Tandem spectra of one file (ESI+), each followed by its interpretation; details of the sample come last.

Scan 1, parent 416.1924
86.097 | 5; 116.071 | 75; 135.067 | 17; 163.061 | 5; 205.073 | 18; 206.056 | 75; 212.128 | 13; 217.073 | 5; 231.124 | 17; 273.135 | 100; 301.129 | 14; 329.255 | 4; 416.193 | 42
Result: Likely formula C20H25N5O5 ([M+H]+, ion C20H26N5O5+). Retention 3.4 min.
Assigned peaks: 416.193: precursor; 301.129: C15H17N4O3+; 273.135: C14H17N4O2+; 231.124: C12H15N4O+; 217.073: C10H9N4O2+; 212.128: C11H18NO3+; 206.056: C9H8N3O3+; 205.073: C9H9N4O2+; 135.067: C6H7N4+; 116.071: C5H10NO2+; 86.097: C5H12N+

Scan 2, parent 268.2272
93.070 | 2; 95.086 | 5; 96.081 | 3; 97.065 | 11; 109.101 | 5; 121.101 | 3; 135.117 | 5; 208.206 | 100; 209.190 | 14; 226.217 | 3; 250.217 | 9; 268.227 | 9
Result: Composition C16H30NO2+; not identified further. Retention 3.4 min.
Assigned peaks: 268.227: precursor; 250.217: C16H28NO+ (H2O lost); 209.190: C14H25O+ (C2H5NO lost); 208.206: C14H26N+ (C2H4O2 lost); 135.117: C10H15+; 109.101: C8H13+; 97.065: C6H9O+; 95.086: C7H11+

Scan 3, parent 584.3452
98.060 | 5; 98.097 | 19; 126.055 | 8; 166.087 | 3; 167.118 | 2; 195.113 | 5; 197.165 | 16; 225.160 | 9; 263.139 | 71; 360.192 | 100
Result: Likely formula C31H45N5O6 ([M+H]+, ion C31H46N5O6+). Retention 3.4 min.
Assigned peaks: 360.192: C19H26N3O4+; 263.139: C14H19N2O3+; 225.160: C12H21N2O2+; 197.165: C11H21N2O+; 195.113: C10H15N2O2+; 126.055: C6H8NO2+; 98.097: C6H12N+; 98.060: C5H8NO+

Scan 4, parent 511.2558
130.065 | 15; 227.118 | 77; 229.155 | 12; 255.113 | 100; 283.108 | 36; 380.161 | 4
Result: Likely formula C27H34N4O6 ([M+H]+, ion C27H35N4O6+). Retention 3.5 min.
Assigned peaks: 380.161: C21H22N3O4+; 283.108: C16H15N2O3+; 255.113: C15H15N2O2+; 229.155: C11H21N2O3+; 227.118: C14H15N2O+; 130.065: C9H8N+

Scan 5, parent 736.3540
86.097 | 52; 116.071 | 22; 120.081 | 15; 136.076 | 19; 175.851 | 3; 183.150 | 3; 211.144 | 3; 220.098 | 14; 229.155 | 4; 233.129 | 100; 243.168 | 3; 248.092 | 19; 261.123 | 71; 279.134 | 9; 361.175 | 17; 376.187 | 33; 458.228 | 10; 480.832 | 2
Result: Likely formula C38H49N5O10 ([M+H]+, ion C38H50N5O10+). Retention 3.5 min.
Assigned peaks: 458.228: C24H32N3O6+; 376.187: C19H26N3O5+; 361.175: C19H25N2O5+; 279.134: C14H19N2O4+; 261.123: C14H17N2O3+; 233.129: C13H17N2O2+; 229.155: C11H21N2O3+; 220.098: C12H14NO3+; 136.076: C8H10NO+; 120.081: C8H10N+; 116.071: C5H10NO2+; 86.097: C5H12N+

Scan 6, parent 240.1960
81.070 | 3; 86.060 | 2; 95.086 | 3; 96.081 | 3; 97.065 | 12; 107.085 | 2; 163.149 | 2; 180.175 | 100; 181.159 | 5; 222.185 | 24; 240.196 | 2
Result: Likely formula C14H25NO2 ([M+H]+, ion C14H26NO2+). Retention 3.5 min.
Candidates for C14H25NO2 [M+H]+, with the chance of each: 0.11 N-[(2R,3S,8Z)-3-hydroxydodeca-8,11-dien-2-yl]acetamide, C=CCC=CCCCCC(O)C(C)NC(C)=O; 0.89 something else
Assigned peaks: 240.196: precursor; 222.185: C14H24NO+ (H2O lost); 181.159: C12H21O+ (C2H5NO lost); 180.175: C12H22N+ (C2H4O2 lost); 97.065: C6H9O+

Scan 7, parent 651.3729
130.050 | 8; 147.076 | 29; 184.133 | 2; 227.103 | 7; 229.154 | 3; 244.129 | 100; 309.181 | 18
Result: Composition C31H51N6O9+; not identified further. Retention 3.5 min.
Assigned peaks: 309.181: C16H25N2O4+; 244.129: C10H18N3O4+; 227.103: C10H15N2O4+; 147.076: C5H11N2O3+; 130.050: C5H8NO3+

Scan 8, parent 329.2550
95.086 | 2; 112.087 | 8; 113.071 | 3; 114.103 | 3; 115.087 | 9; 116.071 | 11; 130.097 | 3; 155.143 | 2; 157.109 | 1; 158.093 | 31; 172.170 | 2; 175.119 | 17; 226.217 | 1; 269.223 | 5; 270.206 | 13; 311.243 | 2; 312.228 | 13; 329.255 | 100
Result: Neutral formula C16H32N4O3 ([M+H]+); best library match C10:0 N-Acyl Arginine, SMILES CCCCCCCCCC(=O)NC(CCCN=C(N)N)C(=O)O. Retention 3.6 min.
Assigned peaks: 329.255: precursor; 312.228: C16H30N3O3+ (NH3 lost); 311.243: C16H31N4O2+ (H2O lost); 270.206: C15H28NO3+ from *CCCC(NC(=O)CCCCCCCCC)C(=O)O; 269.223: C15H29N2O2+ (CH4N2O lost); 226.217: C14H28NO+; 175.119: C6H15N4O2+ from *NC(CCCN=C(N)N)C(=O)O; 172.170: C10H22NO+ from *NC(=O)CCCCCCCCC; 158.093: C6H12N3O2+ from *C(CCCN=C(N)N)C(=O)O; 157.109: C6H13N4O+; 155.143: C10H19O+ from *C(=O)CCCCCCCCC; 130.097: C5H12N3O+; 116.071: C5H10NO2+; 115.087: C5H11N2O+; 114.103: C5H12N3+; 113.071: C5H9N2O+; 112.087: C5H10N3+; 95.086: C7H11+

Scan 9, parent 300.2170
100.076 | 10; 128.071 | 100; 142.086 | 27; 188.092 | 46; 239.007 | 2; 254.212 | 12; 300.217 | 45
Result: Likely formula C16H29NO4 ([M+H]+, ion C16H30NO4+). Retention 3.6 min.
Candidates for C16H29NO4 [M+H]+, with the chance of each: 0.22 4-(2-ethylhexoxy)-4-oxo-2-pyrrolidin-1-ylbutanoic acid, CCCCC(CC)COC(=O)CC(C(=O)O)N1CCCC1; 0.08 CCCCC(CC)COC(=O)CCN1CCCC1C(=O)O (in silico); 0.70 something else
Assigned peaks: 300.217: precursor; 254.212: C15H28NO2+ (CH2O2 lost); 188.092: C8H14NO4+; 142.086: C7H12NO2+; 128.071: C6H10NO2+; 100.076: C5H10NO+

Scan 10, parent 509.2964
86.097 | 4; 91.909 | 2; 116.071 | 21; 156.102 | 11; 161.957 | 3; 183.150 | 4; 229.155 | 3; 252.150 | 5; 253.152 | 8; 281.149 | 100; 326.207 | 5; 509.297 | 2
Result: Likely formula C25H40N4O7 ([M+H]+, ion C25H41N4O7+). Retention 3.6 min.
Assigned peaks: 509.297: precursor; 326.207: C16H28N3O4+; 281.149: C14H21N2O4+; 252.150: C16H18N3+; 156.102: C8H14NO2+; 116.071: C5H10NO2+; 86.097: C5H12N+

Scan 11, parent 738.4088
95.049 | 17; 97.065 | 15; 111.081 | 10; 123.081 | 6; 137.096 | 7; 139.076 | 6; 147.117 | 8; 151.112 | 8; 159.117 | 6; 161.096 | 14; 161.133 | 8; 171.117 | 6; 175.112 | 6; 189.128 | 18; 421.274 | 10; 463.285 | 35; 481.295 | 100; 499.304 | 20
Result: [M+NH4]+ of C38H56O13. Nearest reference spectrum Cucurbitacin B 2-O-beta-D-glucoside, C1C=C2C(CC(OC3OC(CO)C(O)C(O)C3O)C(=O)C2(C)C)C2(C)C(=O)CC3(C)C(C(C)(O)C(=O)C=CC(C)(C)OC(C)=O)C(O)CC3(C)C12; the fit is partial, so an isomer is as likely. Retention 3.7 min.
Assigned peaks: 499.304: C30H43O6+; 481.295: C30H41O5+; 421.274: C28H37O3+; 189.128: C13H17O+; 175.112: C12H15O+; 161.096: C11H13O+; 151.112: C10H15O+; 139.076: C8H11O2+; 111.081: C7H11O+; 97.065: C6H9O+; 95.049: C6H7O+

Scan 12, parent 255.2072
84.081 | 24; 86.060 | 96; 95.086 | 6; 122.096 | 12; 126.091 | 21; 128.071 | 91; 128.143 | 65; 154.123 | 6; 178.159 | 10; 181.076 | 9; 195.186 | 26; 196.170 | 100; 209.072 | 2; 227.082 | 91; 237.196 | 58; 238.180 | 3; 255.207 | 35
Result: Ion formula probably C14H27N2O2+. Retention 3.7 min.
Assigned peaks: 255.207: precursor; 237.196: C14H25N2O+ (H2O lost); 196.170: C12H22NO+ (C2H5NO lost); 195.186: C12H23N2+ (C2H4O2 lost); 178.159: C12H20N+ (C2H7NO2 lost); 154.123: C9H16NO+; 128.143: C8H18N+; 128.071: C6H10NO2+; 126.091: C7H12NO+; 122.096: C8H12N+; 95.086: C7H11+; 86.060: C4H8NO+; 84.081: C5H10N+

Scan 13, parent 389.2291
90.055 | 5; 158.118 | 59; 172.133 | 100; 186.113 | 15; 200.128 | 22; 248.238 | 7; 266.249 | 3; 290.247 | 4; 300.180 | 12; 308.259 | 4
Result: Ion formula probably C18H33N2O7+. Retention 3.7 min.
Assigned peaks: 300.180: C15H26NO5+ (C3H7NO2 lost); 248.238: C17H30N+; 200.128: C10H18NO3+; 186.113: C9H16NO3+; 172.133: C9H18NO2+; 158.118: C8H16NO2+; 90.055: C3H8NO2+

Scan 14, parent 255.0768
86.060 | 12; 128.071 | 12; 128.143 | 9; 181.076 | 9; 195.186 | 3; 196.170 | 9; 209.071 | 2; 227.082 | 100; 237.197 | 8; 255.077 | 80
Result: Likely formula C14H10N2O3 ([M+H]+, ion C14H11N2O3+). Retention 3.7 min.
Candidates for C14H10N2O3 [M+H]+, with the chance of each: 0.15 9H-Pyrido(3,4-b)indole-3-carboxylic acid, 1-acetyl-, CC(=O)c1nc(C(=O)O)cc2c1[nH]c1ccccc12; 0.05 O=C(O)c1cc2c([nH]c3ccccc32)c(C=CO)n1 (in silico); 0.03 5-methyl-4-oxo-1H-1,10-phenanthroline-2-carboxylic acid, Cc1cc2cccnc2c2[nH]c(C(=O)O)cc(=O)c12; 0.77 something else
Assigned peaks: 255.077: precursor; 227.082: C13H11N2O2+ (CO lost); 181.076: C12H9N2+ (C2H2O3 lost)

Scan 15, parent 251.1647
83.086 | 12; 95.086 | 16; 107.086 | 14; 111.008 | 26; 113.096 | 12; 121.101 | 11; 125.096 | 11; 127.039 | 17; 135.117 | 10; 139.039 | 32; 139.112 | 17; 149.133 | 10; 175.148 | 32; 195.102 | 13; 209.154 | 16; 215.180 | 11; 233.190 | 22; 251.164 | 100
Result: Composition C15H23O3+; not identified further. Retention 3.7 min.
Assigned peaks: 251.164: precursor; 209.154: C13H21O2+ (C2H2O lost); 195.102: C11H15O3+ (C4H8 lost); 175.148: C13H19+ (C2H4O3 lost); 149.133: C11H17+; 139.112: C9H15O+; 139.039: C7H7O3+; 135.117: C10H15+; 127.039: C6H7O3+; 125.096: C8H13O+; 121.101: C9H13+; 113.096: C7H13O+; 111.008: C5H3O3+; 107.086: C8H11+; 95.086: C7H11+; 83.086: C6H11+

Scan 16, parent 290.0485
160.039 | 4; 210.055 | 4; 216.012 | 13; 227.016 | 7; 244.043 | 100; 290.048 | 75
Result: Likely formula C14H11NO4S ([M+H]+, ion C14H12NO4S+). Retention 3.8 min.
Assigned peaks: 290.048: precursor; 244.043: C13H10NO2S+ (CH2O2 lost); 227.016: C13H7O2S+ (CH5NO2 lost); 216.012: C11H6NO2S+ (C3H6O2 lost); 210.055: C13H8NO2+ (CH4O2S lost); 160.039: C9H6NO2+

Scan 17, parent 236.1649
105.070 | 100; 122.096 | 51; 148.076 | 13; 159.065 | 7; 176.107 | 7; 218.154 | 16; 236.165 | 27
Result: Likely formula C14H21NO2 ([M+H]+, ion C14H22NO2+). Retention 3.8 min.
Candidates for C14H21NO2 [M+H]+, with the chance of each: 0.14 CCCC(O)CC(=O)NCCc1ccccc1 (in silico); 0.04 CC(C)C(O)CC(=O)NCCc1ccccc1 (in silico); 0.03 CC(C)CC(O)C(=O)NCCc1ccccc1 (in silico); 0.79 something else
Assigned peaks: 236.165: precursor; 218.154: C14H20NO+ (H2O lost); 176.107: C11H14NO+ (C3H8O lost); 148.076: C9H10NO+ (C5H12O lost); 122.096: C8H12N+; 105.070: C8H9+

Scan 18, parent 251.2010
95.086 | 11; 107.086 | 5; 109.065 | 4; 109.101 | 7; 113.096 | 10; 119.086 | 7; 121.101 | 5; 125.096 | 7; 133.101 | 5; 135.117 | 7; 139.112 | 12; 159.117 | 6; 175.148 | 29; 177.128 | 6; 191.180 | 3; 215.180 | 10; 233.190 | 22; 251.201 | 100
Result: Likely formula C16H26O2 ([M+H]+, ion C16H27O2+). Retention 3.8 min.
Assigned peaks: 251.201: precursor; 233.190: C16H25O+ (H2O lost); 215.180: C16H23+ (2 H2O lost); 191.180: C14H23+ (C2H4O2 lost); 177.128: C12H17O+ (C4H10O lost); 175.148: C13H19+ (C3H8O2 lost); 139.112: C9H15O+; 135.117: C10H15+; 133.101: C10H13+; 125.096: C8H13O+; 121.101: C9H13+; 119.086: C9H11+; 113.096: C7H13O+; 109.101: C8H13+; 109.065: C7H9O+; 107.086: C8H11+; 95.086: C7H11+

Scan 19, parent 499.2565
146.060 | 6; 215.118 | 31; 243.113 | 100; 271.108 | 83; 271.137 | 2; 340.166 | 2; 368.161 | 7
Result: Likely formula C26H34N4O6 ([M+H]+, ion C26H35N4O6+). Retention 3.8 min.
Assigned peaks: 368.161: C20H22N3O4+; 271.108: C15H15N2O3+; 243.113: C14H15N2O2+; 215.118: C13H15N2O+; 146.060: C9H8NO+

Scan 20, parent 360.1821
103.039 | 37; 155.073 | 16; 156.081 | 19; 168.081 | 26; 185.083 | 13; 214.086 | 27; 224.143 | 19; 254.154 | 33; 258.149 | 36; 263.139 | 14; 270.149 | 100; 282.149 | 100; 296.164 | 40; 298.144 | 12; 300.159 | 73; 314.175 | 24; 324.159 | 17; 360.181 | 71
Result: Likely formula C20H25NO5 ([M+H]+, ion C20H26NO5+). Retention 3.8 min.
Assigned peaks: 360.181: precursor; 324.159: C20H22NO3+ (2 H2O lost); 314.175: C19H24NO3+ (CH2O2 lost); 300.159: C18H22NO3+ (C2H4O2 lost); 298.144: C18H20NO3+ (C2H6O2 lost); 296.164: C19H22NO2+ (CH2O2 + H2O lost); 282.149: C18H20NO2+ (C2H6O3 lost); 270.149: C17H20NO2+ (C3H6O3 lost); 258.149: C16H20NO2+; 254.154: C17H20NO+; 224.143: C16H18N+; 214.086: C13H12NO2+; 185.083: C12H11NO+•; 168.081: C12H10N+; 156.081: C11H10N+; 155.073: C11H9N+•; 103.039: C4H7O3+

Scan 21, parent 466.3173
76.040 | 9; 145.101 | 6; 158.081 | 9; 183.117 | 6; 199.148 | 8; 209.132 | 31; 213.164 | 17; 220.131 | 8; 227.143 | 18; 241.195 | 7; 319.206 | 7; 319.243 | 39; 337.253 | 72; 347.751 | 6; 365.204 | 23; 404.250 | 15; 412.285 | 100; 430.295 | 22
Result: [M+H]+ of C26H43NO6. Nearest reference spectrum glycocholic acid, C1CC2C3C(O)CC4CC(O)CCC4(C)C3CC(O)C2(C)C1C(C)CCC(=O)NCC(=O)O; the fit is partial, so an isomer is as likely. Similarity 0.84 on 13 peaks. Retention 3.8 min.
Assigned peaks: 430.295: C26H40NO4+ (2 H2O lost); 412.285: C26H38NO3+ (3 H2O lost); 337.253: C24H33O+; 319.243: C24H31+; 241.195: C18H25+; 227.143: C16H19O+; 213.164: C16H21+; 209.132: C16H17+; 199.148: C15H19+; 158.081: C7H12NO3+; 76.040: C2H6NO2+

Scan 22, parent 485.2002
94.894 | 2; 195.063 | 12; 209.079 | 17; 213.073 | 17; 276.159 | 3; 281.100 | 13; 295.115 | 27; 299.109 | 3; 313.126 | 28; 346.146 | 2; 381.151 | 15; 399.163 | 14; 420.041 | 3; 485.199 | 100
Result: Likely formula C21H34O11 ([M+Na]+, ion C21H34NaO11+). Retention 3.9 min.
Candidates for C21H34O11 [M+Na]+, with the chance of each: 0.20 COC(=O)CC(C)OC(=O)CC(C)OC(=O)CC(C)OC(=O)CC(C)OC(=O)CC(C)O (in silico); 0.80 something else
Assigned peaks: 485.199: precursor; 399.163: C17H28NaO9+ (C4H6O2 lost); 381.151: C17H26NaO8+; 313.126: C13H22NaO7+; 295.115: C13H20NaO6+; 281.100: C12H18NaO6+; 213.073: C8H14NaO5+; 209.079: C9H14NaO4+; 195.063: C8H12NaO4+

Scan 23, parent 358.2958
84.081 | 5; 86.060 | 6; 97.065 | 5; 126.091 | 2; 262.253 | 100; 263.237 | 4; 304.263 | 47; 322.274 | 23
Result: Composition C20H40NO4+; not identified further. Retention 3.9 min.
Assigned peaks: 322.274: C20H36NO2+ (2 H2O lost); 304.263: C20H34NO+ (3 H2O lost); 262.253: C18H32N+ (C2H8O4 lost); 97.065: C6H9O+; 86.060: C4H8NO+; 84.081: C5H10N+

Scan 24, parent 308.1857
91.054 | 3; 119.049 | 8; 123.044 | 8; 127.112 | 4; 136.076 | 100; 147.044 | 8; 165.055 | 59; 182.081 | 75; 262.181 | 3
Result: Putatively Tyr-C8:0 (C17H25NO4, [M+H]+): CCCCCCCC(=O)NC(Cc1ccc(O)cc1)C(=O)O. Retention 3.9 min.
Assigned peaks: 262.181: C16H24NO2+ (CH2O2 lost); 182.081: C9H12NO3+ from *NC(Cc1ccc(O)cc1)C(=O)O; 165.055: C9H9O3+ from *C(Cc1ccc(O)cc1)C(=O)O; 147.044: C9H7O2+; 136.076: C8H10NO+ tyrosine immonium; 127.112: C8H15O+ from *C(=O)CCCCCCC; 123.044: C7H7O2+; 119.049: C8H7O+; 91.054: C7H7+ benzyl/tropylium

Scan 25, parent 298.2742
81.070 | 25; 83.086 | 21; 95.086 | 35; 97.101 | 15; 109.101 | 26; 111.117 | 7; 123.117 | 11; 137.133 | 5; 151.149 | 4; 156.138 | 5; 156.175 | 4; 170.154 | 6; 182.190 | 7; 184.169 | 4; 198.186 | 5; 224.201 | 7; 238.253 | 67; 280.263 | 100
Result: Level 3: related to the [M+H]+ ion of N-(10-hydroxy-10-methylundecyl)acetamide, CC(=O)NCCCCCCCCCC(C)(C)O, with +C4H6 (+54.0470 Da). 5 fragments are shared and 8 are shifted. That gives C18H35NO2 ([M+H]+). The formula is firmer than the structure. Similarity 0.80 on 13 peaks. Retention 3.9 min.
Assigned peaks: 280.263: C18H34NO+ (H2O lost); 238.253: C16H32N+ (C2H4O2 lost); 224.201: C14H26NO+ (C4H10O lost); 184.169: C11H22NO+; 182.190: C12H24N+; 170.154: C10H20NO+; 156.138: C9H18NO+; 151.149: C11H19+; 137.133: C10H17+; 123.117: C9H15+; 111.117: C8H15+; 109.101: C8H13+; 97.101: C7H13+; 95.086: C7H11+; 83.086: C6H11+

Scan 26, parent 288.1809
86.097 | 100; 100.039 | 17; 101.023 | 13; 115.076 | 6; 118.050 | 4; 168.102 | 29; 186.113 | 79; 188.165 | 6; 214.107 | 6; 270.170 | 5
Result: Likely formula C14H25NO5 ([M+H]+, ion C14H26NO5+). Retention 3.9 min.
Assigned peaks: 270.170: C14H24NO4+ (H2O lost); 214.107: C10H16NO4+ (C4H10O lost); 188.165: C10H22NO2+; 186.113: C9H16NO3+; 168.102: C9H14NO2+; 115.076: C6H11O2+; 101.023: C4H5O3+; 100.039: C4H6NO2+; 86.097: C5H12N+

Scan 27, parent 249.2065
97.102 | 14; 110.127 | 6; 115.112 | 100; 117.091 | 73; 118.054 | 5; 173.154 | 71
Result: Likely formula C13H28O4 ([M+H]+, ion C13H29O4+). Retention 3.9 min.
Candidates for C13H28O4 [M+H]+, with the chance of each: 0.30 Tri(propylene glycol) butyl ether, CCCCOCC(C)OCC(C)OCC(C)O; 0.08 2-[2-(2-butoxypropoxy)propoxy]propan-1-ol, CCCCOC(C)COC(C)COC(C)CO; 0.04 1-[1-(2-butoxypropoxy)propan-2-yloxy]propan-2-ol, CCCCOC(C)COCC(C)OCC(C)O; 0.58 something else
Assigned peaks: 173.154: C10H21O2+ (C3H8O2 lost); 117.091: C6H13O2+; 115.112: C7H15O+; 97.102: C7H13+

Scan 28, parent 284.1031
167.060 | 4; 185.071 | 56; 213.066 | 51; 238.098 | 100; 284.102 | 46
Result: Likely formula C15H13N3O3 ([M+H]+, ion C15H14N3O3+). Retention 4.0 min.
Candidates for C15H13N3O3 [M+H]+, with the chance of each: 0.29 2-(9H-pyrido[3,4-b]indole-3-carbonylamino)propanoic acid, CC(NC(=O)c1cc2c(cn1)[nH]c1ccccc12)C(=O)O; 0.15 CC(NC(=O)c1nccc2c1[nH]c1ccccc12)C(=O)O (in silico); 0.56 something else
Assigned peaks: 284.102: precursor; 238.098: C14H12N3O+ (CH2O2 lost); 213.066: C12H9N2O2+ (C3H5NO lost); 185.071: C11H9N2O+ (C4H5NO2 lost); 167.060: C11H7N2+

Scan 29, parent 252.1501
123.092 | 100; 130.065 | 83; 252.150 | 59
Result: Likely formula C16H17N3 ([M+H]+, ion C16H18N3+). Likely class: Indoles and derivatives. Retention 4.0 min.
Assigned peaks: 252.150: precursor; 130.065: C9H8N+; 123.092: C7H11N2+

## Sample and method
Sample origin: Bacillus cereus
MS platform: Q Exactive
Preparation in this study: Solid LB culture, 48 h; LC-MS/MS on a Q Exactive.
Study design: Bacillus cereus AH187 wild type and mutant strains were grown on solid LB medium for 48 h. The design compares mutants with the wild type by untargeted mass spectrometry.
Sample metadata: medium: LB agar; time: 48 h; strain: AH187; genotype: eps mutant
Title: Baccereus
Tags: Bacillus cereus mutants
